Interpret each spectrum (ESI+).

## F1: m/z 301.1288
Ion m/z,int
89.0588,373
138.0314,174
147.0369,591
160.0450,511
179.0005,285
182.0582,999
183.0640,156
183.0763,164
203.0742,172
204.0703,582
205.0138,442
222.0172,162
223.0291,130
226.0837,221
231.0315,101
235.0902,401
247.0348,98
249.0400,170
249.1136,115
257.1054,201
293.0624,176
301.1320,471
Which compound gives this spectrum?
No confident match or formula. It comes off at 143 s.

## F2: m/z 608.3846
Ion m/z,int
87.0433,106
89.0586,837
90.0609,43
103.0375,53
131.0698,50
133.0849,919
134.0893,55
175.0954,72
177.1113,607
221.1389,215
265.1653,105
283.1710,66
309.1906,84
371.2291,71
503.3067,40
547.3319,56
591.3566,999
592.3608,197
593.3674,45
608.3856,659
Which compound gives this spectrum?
Composition C26H58NO14+; not identified further. Likely class: Organooxygen compounds. It comes off at 146 s.
Peak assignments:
87.0433: C4H7O2+
89.0586: C4H9O2+
103.0375: C4H7O3+
131.0698: C6H11O3+
133.0849: C6H13O3+
175.0954: C8H15O4+
177.1113: C8H17O4+
221.1389: C13H19NO2+•
265.1653: C15H23NO3+•
283.1710: C12H27O7+
547.3319: C24H51O13+ (loss of C2H7NO)
591.3566: C26H55O14+ (loss of NH3)
608.3856: precursor

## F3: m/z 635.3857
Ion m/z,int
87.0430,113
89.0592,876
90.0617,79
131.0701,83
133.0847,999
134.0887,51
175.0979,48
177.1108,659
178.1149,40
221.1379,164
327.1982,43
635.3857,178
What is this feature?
Composition C28H59O15+; not identified further. Likely class: Organooxygen compounds. It comes off at 148 s.
Peak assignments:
87.0430: C4H7O2+
89.0592: C4H9O2+
131.0701: C6H11O3+
133.0847: C6H13O3+
177.1108: C8H17O4+
221.1379: C10H21O5+
327.1982: C14H31O8+
635.3857: precursor

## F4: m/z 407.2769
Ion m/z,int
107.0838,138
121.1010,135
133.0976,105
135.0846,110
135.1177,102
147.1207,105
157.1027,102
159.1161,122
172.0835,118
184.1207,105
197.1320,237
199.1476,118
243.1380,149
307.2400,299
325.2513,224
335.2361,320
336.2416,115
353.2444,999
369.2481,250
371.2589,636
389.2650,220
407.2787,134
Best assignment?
Composition C24H39O5+; not identified further. It comes off at 173 s.
Peak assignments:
107.0838: C8H11+
121.1010: C9H13+
159.1161: C12H15+
197.1320: C15H17+
199.1476: C15H19+
307.2400: C23H31+ (loss of CH8O5)
325.2513: C23H33O+ (loss of CH6O4)
335.2361: C24H31O+ (loss of H8O4)
353.2444: C24H33O2+ (loss of 3 H2O)
389.2650: C24H37O4+ (loss of H2O)
407.2787: precursor
Chance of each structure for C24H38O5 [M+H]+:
3-alpha-7-beta-12-keto, CC(CCC(=O)O)C1CCC2C3C(O)CC4CC(O)CCC4(C)C3CC(=O)C12C (0.08)
3alpha,12beta-Dihydroxy-11-oxo-5beta-cholan-24-oic Acid, CC(CCC(=O)O)C1CCC2C3CCC4CC(O)CCC4(C)C3C(=O)C(O)C12C (0.07)
7-Ketodeoxycholic acid, CC(CCC(=O)O)C1CCC2C3C(=O)CC4CC(O)CCC4(C)C3CC(O)C12C (0.04)
something else (0.81)

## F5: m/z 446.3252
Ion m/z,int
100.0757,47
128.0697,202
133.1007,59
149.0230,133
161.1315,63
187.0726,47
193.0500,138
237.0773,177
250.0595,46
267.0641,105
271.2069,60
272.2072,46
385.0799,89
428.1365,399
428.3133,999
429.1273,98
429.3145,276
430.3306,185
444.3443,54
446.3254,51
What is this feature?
Composition C27H44NO4+; not identified further. Likely class: Steroids and steroid derivatives. It comes off at 183 s.
Peak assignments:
100.0757: C5H10NO+
128.0697: C6H10NO2+
133.1007: C10H13+
149.0230: C8H5O3+
161.1315: C12H17+
187.0726: C12H11O2+
428.3133: C27H42NO3+ (loss of H2O)
446.3254: precursor

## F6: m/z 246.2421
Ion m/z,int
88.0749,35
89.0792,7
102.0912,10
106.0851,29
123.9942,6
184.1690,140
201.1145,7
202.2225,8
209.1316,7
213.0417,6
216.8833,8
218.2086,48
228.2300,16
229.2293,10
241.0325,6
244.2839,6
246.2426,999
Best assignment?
Composition C14H32NO2+; not identified further. Likely class: Fatty Acyls. It comes off at 189 s.
Peak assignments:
88.0749: C4H10NO+ (loss of C10H22O)
102.0912: C5H12NO+ (loss of C9H20O)
106.0851: C4H12NO2+ (loss of C10H20)
184.1690: C11H22NO+ (loss of C3H10O)
218.2086: C12H28NO2+ (loss of C2H4)
228.2300: C14H30NO+ (loss of H2O)
246.2426: precursor
Chance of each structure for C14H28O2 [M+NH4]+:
Myristic acid, CCCCCCCCCCCCCC(=O)O (0.30)
something else (0.70)

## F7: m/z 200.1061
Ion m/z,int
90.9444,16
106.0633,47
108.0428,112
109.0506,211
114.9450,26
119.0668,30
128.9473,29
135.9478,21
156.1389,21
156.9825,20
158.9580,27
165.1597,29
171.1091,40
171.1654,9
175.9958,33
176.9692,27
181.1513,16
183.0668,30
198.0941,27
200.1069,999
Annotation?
C13H14NO+; most likely C13H13NO as [M+H]+. No structure assigned. It comes off at 212 s.
Peak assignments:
106.0633: C7H8N+ (loss of C6H6O)
108.0428: C6H6NO+ (loss of C7H8)
109.0506: C6H7NO+•
200.1069: precursor
Chance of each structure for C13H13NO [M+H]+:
p-(p-Toluidino)phenol, Cc1ccc(Nc2ccc(O)cc2)cc1 (0.30)
something else (0.70)

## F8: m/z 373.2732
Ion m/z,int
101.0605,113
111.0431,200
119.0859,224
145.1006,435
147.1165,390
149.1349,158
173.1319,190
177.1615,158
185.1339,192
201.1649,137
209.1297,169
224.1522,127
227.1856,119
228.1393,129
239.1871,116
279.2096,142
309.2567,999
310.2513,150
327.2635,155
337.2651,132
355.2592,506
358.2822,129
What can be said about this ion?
Composition C24H37O3+; not identified further. It comes off at 213 s.
Peak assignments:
111.0431: C6H7O2+
145.1006: C11H13+
147.1165: C11H15+
173.1319: C13H17+
177.1615: C13H21+ (loss of C11H16O3)
279.2096: C21H27+ (loss of C3H10O3)
309.2567: C23H33+ (loss of CH2O2 + H2O)
327.2635: C23H35O+ (loss of CH2O2)
355.2592: C24H35O2+ (loss of H2O)

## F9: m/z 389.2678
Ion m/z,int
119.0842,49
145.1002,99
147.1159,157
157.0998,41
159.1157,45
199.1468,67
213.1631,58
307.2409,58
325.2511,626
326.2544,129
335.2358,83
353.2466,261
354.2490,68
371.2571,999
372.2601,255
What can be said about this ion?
Composition C24H37O4+; not identified further. Likely class: Steroids and steroid derivatives. It comes off at 215 s.
Peak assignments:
119.0842: C9H11+
145.1002: C11H13+
147.1159: C11H15+
157.0998: C12H13+
159.1157: C12H15+
199.1468: C15H19+ (loss of C9H18O4)
213.1631: C16H21+ (loss of C8H16O4)
307.2409: C23H31+ (loss of CH6O4)
325.2511: C23H33O+ (loss of CH2O2 + H2O)
335.2358: C24H31O+ (loss of 3 H2O)
353.2466: C24H33O2+ (loss of 2 H2O)
371.2571: C24H35O3+ (loss of H2O)

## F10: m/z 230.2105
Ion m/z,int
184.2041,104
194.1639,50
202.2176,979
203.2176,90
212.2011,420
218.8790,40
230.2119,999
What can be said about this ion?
Not annotated. It comes off at 220 s.

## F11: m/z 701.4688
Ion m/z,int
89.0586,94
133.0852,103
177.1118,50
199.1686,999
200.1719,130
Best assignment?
Composition C34H69O14+; not identified further. Likely class: Fatty Acyls. It comes off at 226 s.
Peak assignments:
89.0586: C4H9O2+
133.0852: C6H13O3+
177.1118: C8H17O4+
199.1686: C12H23O2+

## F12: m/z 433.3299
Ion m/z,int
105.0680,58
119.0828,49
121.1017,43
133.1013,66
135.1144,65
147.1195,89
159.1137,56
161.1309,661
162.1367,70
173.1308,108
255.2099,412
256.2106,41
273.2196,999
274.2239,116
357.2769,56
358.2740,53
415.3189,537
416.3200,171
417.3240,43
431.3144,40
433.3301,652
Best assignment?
Composition C27H45O4+; not identified further. It comes off at 283 s.
Peak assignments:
105.0680: C8H9+
133.1013: C10H13+
161.1309: C12H17+
173.1308: C13H17+
255.2099: C19H27+ (loss of C8H18O4)
273.2196: C19H29O+ (loss of C8H16O3)
357.2769: C24H37O2+ (loss of C3H8O2)
415.3189: C27H43O3+ (loss of H2O)
433.3301: precursor

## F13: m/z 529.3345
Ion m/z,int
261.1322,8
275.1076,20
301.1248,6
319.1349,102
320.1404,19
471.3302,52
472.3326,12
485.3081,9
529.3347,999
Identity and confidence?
C26H50NaO9+; most likely C26H50O9 as [M+Na]+. No structure assigned. It comes off at 309 s.
Peak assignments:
261.1322: C12H21O6+
275.1076: C10H20NaO7+
301.1248: C12H22NaO7+
471.3302: C26H47O7+ (loss of H3NaO2)
529.3347: precursor
Chance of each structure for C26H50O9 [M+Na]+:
CCCCCCCCCCCCCC(=O)OCCOCCOCCOCCOCCOCC(=O)O (in silico) (0.21)
something else (0.79)

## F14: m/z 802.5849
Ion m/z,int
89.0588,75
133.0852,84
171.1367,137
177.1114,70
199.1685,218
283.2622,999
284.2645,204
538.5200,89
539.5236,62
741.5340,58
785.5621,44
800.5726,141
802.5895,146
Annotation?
C40H84NO14+; most likely C40H80O14 as [M+NH4]+. No structure assigned. Likely class: Fatty Acyls. It comes off at 332 s.
Peak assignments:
89.0588: C4H9O2+
133.0852: C6H13O3+
171.1367: C10H19O2+
177.1114: C8H17O4+
199.1685: C12H23O2+
283.2622: C18H35O2+
741.5340: C38H77O13+ (loss of C2H7NO)
802.5895: precursor
Chance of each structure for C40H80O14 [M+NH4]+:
CCCCCCCCCCCCCCCC(=O)OCCOCCOCCOCCOCCOCCOCCOCCOCCOCCOCCOCCO (0.48)
something else (0.52)

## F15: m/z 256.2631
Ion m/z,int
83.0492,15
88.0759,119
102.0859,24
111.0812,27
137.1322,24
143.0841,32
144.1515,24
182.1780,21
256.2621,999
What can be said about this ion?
C16H34NO+; most likely C16H33NO as [M+H]+. No structure assigned. It comes off at 347 s.
Peak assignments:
83.0492: C5H7O+ (loss of C11H27N)
88.0759: C4H10NO+ (loss of C12H24)
137.1322: C10H17+ (loss of C6H17NO)
256.2621: precursor
Chance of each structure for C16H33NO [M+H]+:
Palmitamide, CCCCCCCCCCCCCCCC(N)=O (0.30)
4-Dodecylmorpholine, CCCCCCCCCCCCN1CCOCC1 (0.07)
something else (0.63)

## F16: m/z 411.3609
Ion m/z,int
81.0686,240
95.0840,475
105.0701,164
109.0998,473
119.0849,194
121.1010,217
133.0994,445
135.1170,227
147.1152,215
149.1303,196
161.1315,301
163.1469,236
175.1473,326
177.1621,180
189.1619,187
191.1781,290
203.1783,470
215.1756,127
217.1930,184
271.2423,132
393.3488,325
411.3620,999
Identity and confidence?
Composition C29H47O+; not identified further. Likely class: Prenol lipids. It comes off at 380 s.
Peak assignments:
81.0686: C6H9+
95.0840: C7H11+
105.0701: C8H9+
109.0998: C8H13+
119.0849: C9H11+
121.1010: C9H13+
133.0994: C10H13+
135.1170: C10H15+
147.1152: C11H15+
149.1303: C11H17+
161.1315: C12H17+
163.1469: C12H19+
175.1473: C13H19+
177.1621: C13H21+
189.1619: C14H21+
191.1781: C14H23+
203.1783: C15H23+
217.1930: C16H25+ (loss of C13H22O)
393.3488: C29H45+ (loss of H2O)
411.3620: precursor

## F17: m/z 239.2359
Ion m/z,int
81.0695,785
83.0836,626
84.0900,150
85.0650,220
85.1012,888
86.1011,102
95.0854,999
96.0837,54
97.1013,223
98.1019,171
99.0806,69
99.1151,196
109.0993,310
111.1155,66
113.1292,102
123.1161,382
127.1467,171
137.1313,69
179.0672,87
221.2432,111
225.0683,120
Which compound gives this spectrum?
Composition C16H31O+; not identified further. Likely class: Fatty Acyls. It comes off at 391 s.
Peak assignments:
81.0695: C6H9+ (loss of C10H22O)
85.0650: C5H9O+ (loss of C11H22)
85.1012: C6H13+ (loss of C10H18O)
95.0854: C7H11+ (loss of C9H20O)
97.1013: C7H13+ (loss of C9H18O)
99.0806: C6H11O+ (loss of C10H20)
99.1151: C7H15+ (loss of C9H16O)
109.0993: C8H13+ (loss of C8H18O)
111.1155: C8H15+ (loss of C8H16O)
123.1161: C9H15+ (loss of C7H16O)
127.1467: C9H19+ (loss of C7H12O)
137.1313: C10H17+ (loss of C6H14O)

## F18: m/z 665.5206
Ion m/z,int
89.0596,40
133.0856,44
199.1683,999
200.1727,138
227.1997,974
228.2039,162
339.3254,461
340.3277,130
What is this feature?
Composition C36H73O10+; not identified further. Likely class: Fatty Acyls. It comes off at 423 s.
Peak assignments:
199.1683: C12H23O2+
227.1997: C14H27O2+
339.3254: C22H43O2+

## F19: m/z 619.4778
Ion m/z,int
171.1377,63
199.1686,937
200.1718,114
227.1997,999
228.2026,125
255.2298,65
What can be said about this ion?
Composition C34H67O9+; not identified further. This ion alone may not settle the call. It comes off at 433 s.
Peak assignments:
171.1377: C10H19O2+
199.1686: C12H23O2+
227.1997: C14H27O2+
255.2298: C16H31O2+

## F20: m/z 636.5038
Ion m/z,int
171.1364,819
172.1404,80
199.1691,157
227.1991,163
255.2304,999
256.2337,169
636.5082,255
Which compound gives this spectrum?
C34H70NO9+; most likely C34H66O9 as [M+NH4]+. No structure assigned. It comes off at 437 s.
Peak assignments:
171.1364: C10H19O2+
199.1691: C12H23O2+
227.1991: C14H27O2+
255.2304: C16H31O2+
Chance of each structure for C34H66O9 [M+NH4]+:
CCCCCCCCCCCCCC(=O)OCCOCCOCCOCCOCCOCCOC(=O)CCCCCCC (in silico) (0.20)
CCCCCCCCCCCC(=O)OCCOCCOCCOCCOCCOCCOC(=O)CCCCCCCCC (0.03)
something else (0.77)

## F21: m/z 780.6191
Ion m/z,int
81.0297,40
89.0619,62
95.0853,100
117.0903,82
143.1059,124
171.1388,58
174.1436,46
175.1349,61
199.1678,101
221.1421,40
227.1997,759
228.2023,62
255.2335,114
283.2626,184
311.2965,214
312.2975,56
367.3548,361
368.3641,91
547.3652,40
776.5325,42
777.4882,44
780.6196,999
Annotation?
Unknown. It comes off at 450 s.

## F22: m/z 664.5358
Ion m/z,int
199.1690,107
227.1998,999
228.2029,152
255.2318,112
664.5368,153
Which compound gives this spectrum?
C36H74NO9+; most likely C36H70O9 as [M+NH4]+. No structure assigned. It comes off at 466 s.
Peak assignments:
199.1690: C12H23O2+
227.1998: C14H27O2+
255.2318: C16H31O2+
664.5368: precursor
Chance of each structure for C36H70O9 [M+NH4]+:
CCCCCCCCCCCC(=O)OCCOCCOCCOCCOCCOCCOC(=O)CCCCCCCCCCC (0.30)
something else (0.70)

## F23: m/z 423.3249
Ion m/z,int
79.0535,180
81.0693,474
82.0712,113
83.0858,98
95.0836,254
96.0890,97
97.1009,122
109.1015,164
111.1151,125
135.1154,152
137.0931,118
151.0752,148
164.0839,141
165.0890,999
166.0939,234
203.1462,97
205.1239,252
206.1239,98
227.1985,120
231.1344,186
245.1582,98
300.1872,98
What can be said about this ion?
Composition C29H43O2+; not identified further. It comes off at 480 s.
Peak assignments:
79.0535: C6H7+
81.0693: C6H9+
83.0858: C6H11+
95.0836: C7H11+
97.1009: C7H13+
109.1015: C8H13+
111.1151: C8H15+
135.1154: C10H15+
151.0752: C9H11O2+
165.0890: C10H13O2+
227.1985: C14H27O2+ (loss of C15H16)
Chance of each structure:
Vatiquinone, CC(C)=CCCC(C)=CCCC(C)=CCCC(C)(O)CCC1=C(C)C(=O)C(C)=C(C)C1=O as [M+H-H2O]+ (0.30)
CC(C)=CCCC(C)=CC=CC(C)=CCCC1(C)CCc2c(C)c(O)c(C)c(C)c2O1 as [M+H]+ (0.04)
something else (0.66)

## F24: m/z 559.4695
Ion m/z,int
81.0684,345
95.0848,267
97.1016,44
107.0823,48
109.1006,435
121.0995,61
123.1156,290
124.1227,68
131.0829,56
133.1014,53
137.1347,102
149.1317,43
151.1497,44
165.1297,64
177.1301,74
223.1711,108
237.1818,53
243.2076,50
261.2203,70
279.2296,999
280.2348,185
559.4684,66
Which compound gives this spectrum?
Composition C36H63O4+; not identified further. Likely class: Fatty Acyls. It comes off at 517 s.
Peak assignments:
81.0684: C6H9+
95.0848: C7H11+
97.1016: C7H13+
109.1006: C8H13+
121.0995: C9H13+
123.1156: C9H15+
149.1317: C11H17+
237.1818: C15H25O2+
243.2076: C18H27+
261.2203: C18H29O+
279.2296: C18H31O2+
559.4684: precursor

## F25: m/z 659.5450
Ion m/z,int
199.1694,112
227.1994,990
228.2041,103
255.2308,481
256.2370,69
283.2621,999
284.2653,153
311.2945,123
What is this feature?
Composition C38H75O8+; not identified further. This ion alone may not settle the call. It comes off at 535 s.
Peak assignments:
227.1994: C14H27O2+
255.2308: C16H31O2+
283.2621: C18H35O2+

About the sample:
Species: Homo sapiens
Acquired on: maXis
Material: feces (swab extract)
Extract: 90% ethanol
Study: AMG 500 09202016
